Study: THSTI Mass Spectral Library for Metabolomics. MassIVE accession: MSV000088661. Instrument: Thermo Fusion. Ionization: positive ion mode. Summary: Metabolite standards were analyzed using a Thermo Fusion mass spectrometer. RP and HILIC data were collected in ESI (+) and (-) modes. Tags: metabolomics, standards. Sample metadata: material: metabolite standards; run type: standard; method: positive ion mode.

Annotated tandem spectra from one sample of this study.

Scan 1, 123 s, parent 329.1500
112.895 (11) / 253.085 (23) C16H13O3+ (C2H8N2O lost)
269.080 (25) C16H13O4+ (C2H8N2 lost) / 270.112 (16) C16H16NO3+ (C2H5NO lost)
280.096 (31) C17H14NO3+ (CH7NO lost) / 281.080 (27)
286.106 (21) / 298.107 (43) C17H16NO4+ (CH5N lost)
312.123 (33) C18H18NO4+ (NH3 lost) / 329.149 (100) precursor
What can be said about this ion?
Likely formula C18H20N2O4 ([M+H]+, ion C18H21N2O4+). Estimated probability 0.92.

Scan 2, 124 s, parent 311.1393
112.895 (5) / 234.091 (11) C16H12NO+ (C2H7NO2 lost)
239.094 (6) / 262.086 (12) C17H12NO2+ (CH7NO lost)
267.088 (38) C16H13NO3+• / 279.089 (7)
282.112 (100) C17H16NO3+ (CH3N lost) / 294.112 (37) C18H16NO3+ (NH3 lost)
306.272 (5) / 311.138 (32) precursor
Which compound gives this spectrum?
Likely formula C18H18N2O3 ([M+H]+, ion C18H19N2O3+). Likely class: Harmala alkaloids. Estimated probability 0.94.
Candidates for C18H18N2O3 [M+H]+, with the chance of each: 0.08 COc1cc(C2NCCc3c2[nH]c2ccc(O)cc32)ccc1O (in silico); 0.04 COc1cc(C2NCCc3c2[nH]c2cccc(O)c32)ccc1O (in silico); 0.03 COc1ccc(C2NCCc3c2[nH]c2ccc(O)cc32)c(O)c1; 0.85 none of these

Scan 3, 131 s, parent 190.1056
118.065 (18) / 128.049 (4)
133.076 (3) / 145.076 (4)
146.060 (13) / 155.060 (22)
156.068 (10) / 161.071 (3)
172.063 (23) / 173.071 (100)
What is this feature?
Unassigned.

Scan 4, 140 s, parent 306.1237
114.893 (4) / 232.099 (3)
233.107 (18) C16H13N2+ (C2H3NO2 lost) / 261.102 (33) C17H13N2O+ (CH3NO lost)
263.732 (2) / 271.086 (16) C18H11N2O+ (H2O + NH3 lost)
276.924 (2) / 288.113 (3)
289.096 (100) C18H13N2O2+ (NH3 lost) / 306.123 (6) precursor
Best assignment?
Likely formula C18H15N3O2 ([M+H]+, ion C18H16N3O2+). Estimated probability 0.94.
Candidates for C18H15N3O2 [M+H]+, with the chance of each: 0.11 NCCc1c[nH]c2c1C(=O)c1c(-c3ccccc3)c[nH]c1C2=O (in silico); 0.06 3-[1-(2-aminoethyl)-2-hydroxyindol-3-yl]indol-2-one, NCCn1c(O)c(C2=c3ccccc3=NC2=O)c2ccccc21; 0.04 NCCc1c[nH]c2c1C(=O)C(=O)C=C2c1c[nH]c2ccccc12 (in silico); 0.03 NCC(=O)c1ccc2[nH]c3c(c2c1)CC(=O)Nc1ccccc1-3; 0.76 none of these

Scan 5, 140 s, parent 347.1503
160.075 (14) C10H10NO+ / 171.055 (26) C10H7N2O+
185.071 (8) C11H9N2O+ / 187.086 (27) C11H11N2O+
188.081 (13) C10H10N3O+ / 271.110 (9) C18H13N3+•
286.133 (39) C19H16N3+ (CH3NO2 lost) / 318.123 (8) C19H16N3O2+ (CH3N lost)
330.123 (32) C20H16N3O2+ (NH3 lost) / 347.150 (100) precursor
What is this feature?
Likely formula C20H18N4O2 ([M+H]+, ion C20H19N4O2+). Estimated probability 0.94.

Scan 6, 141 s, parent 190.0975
118.065 (17) C8H8N+ (C2H4N2O lost) / 133.076 (3)
145.076 (5) C9H9N2+ (CH3NO lost) / 146.060 (13) C9H8NO+ (CH4N2 lost)
155.060 (23) C10H7N2+ (H2O + NH3 lost) / 156.068 (11) C10H8N2+•
161.071 (7) C9H9N2O+ (CH3N lost) / 172.063 (22) C10H8N2O+•
173.071 (100) C10H9N2O+ (NH3 lost) / 190.097 (4) precursor
Annotation?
Likely formula C10H11N3O ([M+H]+, ion C10H12N3O+). Estimated probability 0.76.

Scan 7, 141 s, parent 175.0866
103.054 (15) C8H7+ (C2H4N2O lost) / 118.065 (13) C8H8N+ (C2H3NO lost)
130.065 (44) C9H8N+ (CH3NO lost) / 132.044 (8) C8H6NO+ (C2H5N lost)
146.060 (47) C9H8NO+ (CH3N lost) / 147.055 (7) C8H7N2O+ (C2H4 lost)
148.075 (17) C9H10NO+ (HCN lost) / 157.076 (22) C10H9N2+ (H2O lost)
158.060 (20) C10H8NO+ (NH3 lost) / 175.086 (100) precursor
Best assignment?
Ion formula C10H11N2O+; adduct and structure open. Estimated probability 0.99.

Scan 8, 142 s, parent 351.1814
146.060 (24) C9H8NO+ / 158.060 (12) C10H8NO+
160.075 (12) C10H10NO+ / 231.067 (4)
246.091 (7) C17H12NO+ / 272.094 (8)
287.117 (47) C19H15N2O+ (CH8N2O lost) / 305.128 (100) C19H17N2O2+ (CH6N2 lost)
334.154 (44) C20H20N3O2+ (NH3 lost) / 351.181 (19) precursor
Annotation?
Likely formula C20H22N4O2 ([M+H]+, ion C20H23N4O2+). Likely class: Indoles and derivatives. Estimated probability 0.97.
Candidates for C20H22N4O2 [M+H]+, with the chance of each: 0.18 NCCc1c[nH]c2ccc(O)c(-c3c(O)ccc4[nH]cc(CCN)c34)c12; 0.08 NCCc1cn(-c2c(O)ccc3[nH]cc(CCN)c23)c2ccc(O)cc12; 0.06 NCCc1c(-c2c(O)ccc3[nH]cc(CCN)c23)[nH]c2ccc(O)cc12; 0.68 none of these

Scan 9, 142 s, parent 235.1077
103.054 (3) / 130.065 (54) C9H8N+
158.060 (73) C10H8NO+ (C2H7NO2 lost) / 176.070 (100) C10H10NO2+ (C2H5NO lost)
218.081 (57) C12H12NO3+ (NH3 lost)
What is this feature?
Likely formula C12H14N2O3 ([M+H]+, ion C12H15N2O3+). Estimated probability 0.80.

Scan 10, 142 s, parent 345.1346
161.071 (74) C9H9N2O+ / 171.055 (30) C10H7N2O+
173.071 (61) C10H9N2O+ / 175.086 (24) C10H11N2O+
185.071 (66) C11H9N2O+ / 197.071 (37) C12H9N2O+
300.112 (24) C19H14N3O+ (CH3NO lost) / 311.104 (33) C20H13N3O+•
328.107 (49) C20H14N3O2+ (NH3 lost) / 345.134 (100) precursor
Which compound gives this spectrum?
Ion formula C20H17N4O2+; adduct and structure open. Estimated probability 0.98.

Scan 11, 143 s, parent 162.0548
77.038 (5) C6H5+ (C3H3NO2 lost) / 79.054 (12) C6H7+ (C3HNO2 lost)
89.038 (5) C7H5+ (C2H3NO2 lost) / 95.049 (7) C6H7O+ (C3HNO lost)
106.065 (22) C7H8N+ (C2O2 lost) / 116.049 (6) C8H6N+ (CH2O2 lost)
117.061 (7) / 134.060 (54) C8H8NO+ (CO lost)
134.087 (5) / 162.055 (100) precursor
Identity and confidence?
Ion formula C9H8NO2+; adduct and structure open. Estimated probability 1.00.

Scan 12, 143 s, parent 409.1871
160.075 (100) C10H10NO+ / 173.071 (11) C10H9N2O+
174.055 (21) C10H8NO2+ / 177.102 (12) C10H13N2O+
191.081 (10) C10H11N2O2+ / 216.065 (6) C12H10NO3+
233.091 (25) C12H13N2O3+ / 303.112 (9) C19H15N2O2+
315.112 (7) C20H15N2O2+ (C2H10N2O2 lost) / 392.159 (7) C22H22N3O4+ (NH3 lost)
What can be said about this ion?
Likely formula C22H24N4O4 ([M+H]+, ion C22H25N4O4+). Estimated probability 0.84.

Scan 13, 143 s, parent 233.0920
118.065 (12) C8H8N+ / 145.076 (30) C9H9N2+ (C3H4O3 lost)
146.060 (72) C9H8NO+ (C3H5NO2 lost) / 155.060 (5) C10H7N2+ (C2H6O3 lost)
162.055 (44) C9H8NO2+ (C3H5NO lost) / 164.070 (5) C9H10NO2+ (C3H3NO lost)
173.071 (35) C10H9N2O+ (C2H4O2 lost) / 174.055 (87) C10H8NO2+ (C2H5NO lost)
191.081 (100) C10H11N2O2+ (C2H2O lost) / 233.091 (39) precursor
What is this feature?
Ion formula C12H13N2O3+; adduct and structure open. Estimated probability 1.00.

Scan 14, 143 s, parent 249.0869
108.044 (6) C6H6NO+ / 120.044 (26) C7H6NO+
161.071 (7) C9H9N2O+ (C3H4O3 lost) / 162.055 (15) C9H8NO2+ (C3H5NO2 lost)
178.050 (17) C9H8NO3+ (C3H5NO lost) / 189.065 (16) C10H9N2O2+ (C2H4O2 lost)
190.049 (100) C10H8NO3+ (C2H5NO lost) / 207.076 (23) C10H11N2O3+ (C2H2O lost)
232.060 (9) C12H10NO4+ (NH3 lost) / 249.087 (8) precursor
Annotation?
Likely formula C12H12N2O4 ([M+H]+, ion C12H13N2O4+). Estimated probability 0.74.

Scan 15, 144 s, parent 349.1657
146.060 (22) C9H8NO+ / 160.075 (72) C10H10NO+
173.070 (41) C10H9N2O+ / 174.078 (11) C10H10N2O+•
175.086 (24) C10H11N2O+ / 185.070 (17) C11H9N2O+
187.086 (29) C11H11N2O+ / 288.140 (17)
315.111 (19) / 332.139 (100) C20H18N3O2+ (NH3 lost)
What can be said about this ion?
Likely formula C20H20N4O2 ([M+H]+, ion C20H21N4O2+). Estimated probability 0.87.

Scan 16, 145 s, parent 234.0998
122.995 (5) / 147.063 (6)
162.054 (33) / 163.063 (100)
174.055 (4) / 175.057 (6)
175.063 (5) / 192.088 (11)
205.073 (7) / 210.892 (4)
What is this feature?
No confident match or formula.

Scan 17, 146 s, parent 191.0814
118.065 (13) C8H8N+ (C2H3NO2 lost) / 119.068 (10)
134.060 (29) C8H8NO+ (C2H3NO lost) / 146.060 (29) C9H8NO+ (CH3NO lost)
156.063 (18) / 162.055 (100) C9H8NO2+ (CH3N lost)
173.066 (10) / 173.071 (12) C10H9N2O+ (H2O lost)
174.055 (20) C10H8NO2+ (NH3 lost) / 174.074 (80)
Annotation?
Ion formula C10H11N2O2+; adduct and structure open. Estimated probability 1.00. Co-elutes with 13, which gives this ion as a fragment: possibly formed in the source.

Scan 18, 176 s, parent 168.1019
50.969 (3) / 73.001 (4)
91.054 (91) C7H7+ (C2H7NO2 lost) / 95.049 (9) C6H7O+ (C3H7NO lost)
114.975 (4) / 119.049 (46) C8H7O+ (CH7NO lost)
136.051 (9) / 137.059 (4)
151.075 (100) C9H11O2+ (NH3 lost) / 160.961 (4)
Which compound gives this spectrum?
Ion formula C9H14NO2+; adduct and structure open. Likely class: Phenols. Estimated probability 1.00.

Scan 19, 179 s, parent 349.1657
146.060 (20) C9H8NO+ / 160.075 (37) C10H10NO+
173.071 (23) C10H9N2O+ / 174.078 (13) C10H10N2O+•
175.086 (11) C10H11N2O+ / 185.071 (14) C11H9N2O+
187.086 (23) C11H11N2O+ / 289.096 (11) C18H13N2O2+ (C2H8N2 lost)
315.112 (19) / 332.138 (100) C20H18N3O2+ (NH3 lost)
What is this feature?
Likely formula C20H20N4O2 ([M+H]+, ion C20H21N4O2+). Estimated probability 0.88.

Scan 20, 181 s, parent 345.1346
161.071 (77) C9H9N2O+ / 171.055 (30) C10H7N2O+
173.071 (59) C10H9N2O+ / 175.086 (26) C10H11N2O+
185.070 (64) C11H9N2O+ / 197.070 (37) C12H9N2O+
300.112 (24) C19H14N3O+ (CH3NO lost) / 311.104 (34) C20H13N3O+•
328.107 (47) C20H14N3O2+ (NH3 lost) / 345.134 (100) precursor
What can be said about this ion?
Ion formula C20H17N4O2+; adduct and structure open. Estimated probability 0.98.

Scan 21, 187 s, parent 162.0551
89.039 (9) C7H5+ (C2H3NO2 lost) / 106.065 (17) C7H8N+ (C2O2 lost)
106.069 (6) / 128.150 (6)
134.060 (50) C8H8NO+ (CO lost) / 162.055 (100) precursor
What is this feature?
Likely formula C9H7NO2 ([M+H]+, ion C9H8NO2+). Estimated probability 0.92.
Candidates for C9H7NO2 [M+H]+, with the chance of each: 0.28 7-Methylisatin, Cc1cccc2c1NC(=O)C2=O; 0.07 Jineol, Oc1cnc2c(O)cccc2c1; 0.04 3-Aminocoumarin, Nc1cc2ccccc2oc1=O; 0.61 none of these

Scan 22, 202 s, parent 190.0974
118.065 (15) C8H8N+ (C2H4N2O lost) / 133.076 (12) C8H9N2+ (C2H3NO lost)
134.060 (4) C8H8NO+ (C2H4N2 lost) / 145.076 (7) C9H9N2+ (CH3NO lost)
146.060 (12) C9H8NO+ (CH4N2 lost) / 155.060 (19) C10H7N2+ (H2O + NH3 lost)
156.068 (10) C10H8N2+• / 161.071 (40) C9H9N2O+ (CH3N lost)
172.063 (19) C10H8N2O+• / 173.071 (100) C10H9N2O+ (NH3 lost)
Best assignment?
Likely formula C10H11N3O ([M+H]+, ion C10H12N3O+). Estimated probability 0.75.

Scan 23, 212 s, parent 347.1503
112.896 (23) / 134.083 (14) C8H10N2+•
160.075 (15) C10H10NO+ / 171.055 (33) C10H7N2O+
185.070 (11) C11H9N2O+ / 187.086 (33) C11H11N2O+
188.081 (16) C10H10N3O+ / 286.133 (28) C19H16N3+ (CH3NO2 lost)
330.123 (26) C20H16N3O2+ (NH3 lost) / 347.149 (100) precursor
Annotation?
Likely formula C20H18N4O2 ([M+H]+, ion C20H19N4O2+). Estimated probability 0.91.

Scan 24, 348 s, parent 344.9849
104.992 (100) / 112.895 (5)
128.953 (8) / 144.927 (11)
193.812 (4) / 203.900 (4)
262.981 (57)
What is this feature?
No annotation.

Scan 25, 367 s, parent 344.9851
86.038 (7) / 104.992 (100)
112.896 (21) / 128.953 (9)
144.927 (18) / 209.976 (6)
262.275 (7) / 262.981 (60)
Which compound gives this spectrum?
Not annotated.

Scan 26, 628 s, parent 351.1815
146.060 (20) C9H8NO+ / 158.059 (9) C10H8NO+
160.075 (8) C10H10NO+ / 160.901 (11)
246.091 (10) C17H12NO+ / 287.117 (51) C19H15N2O+ (CH8N2O lost)
290.105 (7) / 305.128 (100) C19H17N2O2+ (CH6N2 lost)
334.154 (29) C20H20N3O2+ (NH3 lost) / 351.180 (14) precursor
Annotation?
Likely formula C20H22N4O2 ([M+H]+, ion C20H23N4O2+). Likely class: Indoles and derivatives. Estimated probability 0.96.
Candidates for C20H22N4O2 [M+H]+, with the chance of each: 0.18 NCCc1c[nH]c2ccc(O)c(-c3c(O)ccc4[nH]cc(CCN)c34)c12; 0.08 NCCc1cn(-c2c(O)ccc3[nH]cc(CCN)c23)c2ccc(O)cc12; 0.06 NCCc1c(-c2c(O)ccc3[nH]cc(CCN)c23)[nH]c2ccc(O)cc12; 0.68 none of these
